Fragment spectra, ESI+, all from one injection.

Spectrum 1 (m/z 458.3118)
very strong [60-100%] | 136.0395 369.2428 [C24H33O3+ loss of H11NO4] 387.2533 [C24H35O4+ loss of H9NO3]
strong [25-60%] | 251.1800 [C19H23+] 253.1953 351.2323 405.2645 [C24H37O5+ loss of 2 H2O + NH3]
medium [5-25%] | 169.0860 [C9H13O3+] 269.1901 271.2057 281.2262 [C21H29+] 299.2372 [C21H31O+] 345.2420 [C22H33O3+] 423.2744 [C24H39O6+ loss of H2O + NH3]
Annotation?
The ion is C24H44NO7+. Class: Steroids and steroid derivatives. (p = 0.98). It comes off at 145 s.

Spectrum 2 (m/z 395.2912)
very strong [60-100%] | 377.2802 [C22H37N2O3+ loss of H2O]
strong [25-60%] | 395.2926 [C22H39N2O4+ precursor]
medium [5-25%] | 81.0701 [C6H9+] 93.0703 [C7H9+] 95.0493 [C6H7O+] 95.0855 [C7H11+] 121.1014 [C9H13+] 225.1650 253.1599 271.1702 331.1292 342.2437 [C22H32NO2+ loss of 2 H2O + NH3] 359.2706 [C22H35N2O2+ loss of 2 H2O] 360.2529 [C22H34NO3+ loss of H2O + NH3]
Which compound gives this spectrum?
The ion is C22H39N2O4+. (p = 0.94). It comes off at 145 s.

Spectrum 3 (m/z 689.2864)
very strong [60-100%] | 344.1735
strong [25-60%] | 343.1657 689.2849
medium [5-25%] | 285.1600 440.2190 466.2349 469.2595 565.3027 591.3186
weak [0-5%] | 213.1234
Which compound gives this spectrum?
Unknown. It comes off at 146 s.

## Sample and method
Organism or sample type: Mus musculus
Acquired on: Q Exactive
Preparation in this study: Feces homogenized in 50% MeOH/water 1:10 w/v, dried, resuspended with sulfadimethoxine standard. Kinetex polar C18 UPLC, Q Exactive Orbitrap, positive ESI, data-dependent MS/MS.
Method: LC-MS/MS positive mode, Q Exactive, C18
Material: feces
Extract: 50% methanol in water
Data set: Sex differences in HCC mouse fecal
Repository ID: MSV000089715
